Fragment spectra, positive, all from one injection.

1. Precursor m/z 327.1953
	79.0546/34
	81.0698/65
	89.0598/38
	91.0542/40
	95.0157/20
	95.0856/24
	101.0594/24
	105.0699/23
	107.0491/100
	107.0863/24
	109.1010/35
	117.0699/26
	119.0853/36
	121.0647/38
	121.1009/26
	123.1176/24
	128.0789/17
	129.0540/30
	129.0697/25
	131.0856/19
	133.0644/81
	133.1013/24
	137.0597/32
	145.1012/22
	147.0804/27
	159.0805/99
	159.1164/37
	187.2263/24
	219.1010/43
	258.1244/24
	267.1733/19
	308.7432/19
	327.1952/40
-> Likely formula C21H26O3 ([M+H]+, ion C21H27O3+). (p = 1.00). Elutes at 11.0 min.
Possible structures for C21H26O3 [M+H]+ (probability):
  Moxestrol, C#CC1(O)CCC2C3CCc4cc(O)ccc4C3C(OC)CC21C (30%)
  CC(=O)OC1CC23CCC4c5ccoc5C=CC4(C)C2CCC1C3 (6%)
  CC12CCC3c4ccc(O)cc4CCC3C1CCC2(O)C#CCO (5%)
  COC#CC1(O)CCC2C3CCc4cc(O)ccc4C3CCC21C (4%)
  something else (55%)
Peak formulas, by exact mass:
  79.0546 C6H7+
  81.0698 C6H9+
  91.0542 C7H7+
  95.0856 C7H11+
  101.0594 C5H9O2+
  105.0699 C8H9+
  107.0491 C7H7O+
  107.0863 C8H11+
  109.1010 C8H13+
  117.0699 C9H9+
  119.0853 C9H11+
  121.0647 C8H9O+
  121.1009 C9H13+
  123.1176 C9H15+
  129.0540 C6H9O3+
  129.0697 C10H9+
  131.0856 C10H11+
  133.0644 C9H9O+
  133.1013 C10H13+
  137.0597 C8H9O2+
  145.1012 C11H13+
  147.0804 C10H11O+
  159.0805 C11H11O+
  159.1164 C12H15+
  219.1010 C13H15O3+
  258.1244 C16H18O3+•
  327.1952 C21H27O3+ (precursor)

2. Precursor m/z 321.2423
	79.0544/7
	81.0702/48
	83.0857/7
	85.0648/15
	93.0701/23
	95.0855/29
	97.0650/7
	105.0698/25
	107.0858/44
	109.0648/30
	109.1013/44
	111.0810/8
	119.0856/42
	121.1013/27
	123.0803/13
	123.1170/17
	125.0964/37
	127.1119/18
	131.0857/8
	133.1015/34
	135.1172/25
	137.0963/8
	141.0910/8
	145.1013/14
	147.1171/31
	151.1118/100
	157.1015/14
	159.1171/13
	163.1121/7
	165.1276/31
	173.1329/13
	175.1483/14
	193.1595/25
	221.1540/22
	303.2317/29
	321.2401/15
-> Ion formula C20H33O3+; adduct and structure open. (p = 1.00). Elutes at 11.0 min.
Peak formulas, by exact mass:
  79.0544 C6H7+
  81.0702 C6H9+
  83.0857 C6H11+
  85.0648 C5H9O+
  93.0701 C7H9+
  95.0855 C7H11+
  97.0650 C6H9O+
  105.0698 C8H9+
  107.0858 C8H11+
  109.0648 C7H9O+
  109.1013 C8H13+
  111.0810 C7H11O+
  119.0856 C9H11+
  121.1013 C9H13+
  123.0803 C8H11O+
  123.1170 C9H15+
  125.0964 C8H13O+
  127.1119 C8H15O+
  131.0857 C10H11+
  133.1015 C10H13+
  135.1172 C10H15+
  137.0963 C9H13O+
  141.0910 C8H13O2+
  145.1013 C11H13+
  147.1171 C11H15+
  151.1118 C10H15O+
  157.1015 C12H13+
  159.1171 C12H15+
  163.1121 C11H15O+
  165.1276 C11H17O+
  173.1329 C13H17+
  175.1483 C13H19+
  193.1595 C13H21O+
  221.1540 C14H21O2+
  303.2317 C20H31O2+ loss of H2O
  321.2401 C20H33O3+ (precursor)

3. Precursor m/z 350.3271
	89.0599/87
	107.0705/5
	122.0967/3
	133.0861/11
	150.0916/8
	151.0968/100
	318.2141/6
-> Likely formula C19H40O4 ([M+NH4]+, ion C19H44NO4+). Class: Organooxygen compounds. (p = 0.94). Elutes at 11.1 min.
Possible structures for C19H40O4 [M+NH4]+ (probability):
  2-[2-(2-tridecoxyethoxy)ethoxy]ethanol, CCCCCCCCCCCCCOCCOCCOCCO (50%)
  2-[2-(2-tridecan-2-yloxyethoxy)ethoxy]ethanol, CCCCCCCCCCCC(C)OCCOCCOCCO (9%)
  something else (41%)
Peak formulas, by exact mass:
  107.0705 C4H11O3+
  151.0968 C6H15O4+

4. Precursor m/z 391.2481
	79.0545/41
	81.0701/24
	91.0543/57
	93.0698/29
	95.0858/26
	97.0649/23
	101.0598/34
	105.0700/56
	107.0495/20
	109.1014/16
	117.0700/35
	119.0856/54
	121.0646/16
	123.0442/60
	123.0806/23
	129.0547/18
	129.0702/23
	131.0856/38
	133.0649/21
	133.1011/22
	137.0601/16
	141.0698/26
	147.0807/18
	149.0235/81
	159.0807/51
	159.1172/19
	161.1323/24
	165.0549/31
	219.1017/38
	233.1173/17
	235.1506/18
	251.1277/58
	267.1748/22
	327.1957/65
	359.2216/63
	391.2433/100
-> No confident match or formula. Elutes at 10.8 min.

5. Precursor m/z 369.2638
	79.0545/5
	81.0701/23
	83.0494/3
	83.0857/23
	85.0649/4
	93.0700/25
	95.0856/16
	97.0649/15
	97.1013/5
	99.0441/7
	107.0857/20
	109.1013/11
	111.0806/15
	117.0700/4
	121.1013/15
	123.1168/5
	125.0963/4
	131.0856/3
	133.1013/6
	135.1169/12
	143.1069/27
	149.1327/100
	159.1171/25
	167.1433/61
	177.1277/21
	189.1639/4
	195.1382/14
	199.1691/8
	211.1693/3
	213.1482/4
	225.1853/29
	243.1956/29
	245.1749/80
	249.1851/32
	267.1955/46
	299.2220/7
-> Ion formula C21H37O5+; adduct and structure open. (p = 0.97). Elutes at 10.9 min.
Peak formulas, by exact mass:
  79.0545 C6H7+
  81.0701 C6H9+
  83.0857 C6H11+
  85.0649 C5H9O+
  93.0700 C7H9+
  95.0856 C7H11+
  97.0649 C6H9O+
  97.1013 C7H13+
  99.0441 C5H7O2+
  107.0857 C8H11+
  109.1013 C8H13+
  111.0806 C7H11O+
  121.1013 C9H13+
  123.1168 C9H15+
  133.1013 C10H13+
  135.1169 C10H15+
  143.1069 C8H15O2+
  149.1327 C11H17+
  159.1171 C12H15+
  167.1433 C11H19O+
  177.1277 C12H17O+
  189.1639 C14H21+
  195.1382 C12H19O2+
  199.1691 C12H23O2+
  225.1853 C14H25O2+
  243.1956 C14H27O3+
  245.1749 C13H25O4+
  249.1851 C16H25O2+
  267.1955 C16H27O3+
  299.2220 C17H31O4+ loss of C4H6O

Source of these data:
Organism or sample type: Pseudo-nitzschia hasleana
Instrument: Q-Exactive
Sample: extract: filtered (DOM); material: culture dissolved organic matter
Data set: Pseudonitzschia Metabolomes
Repository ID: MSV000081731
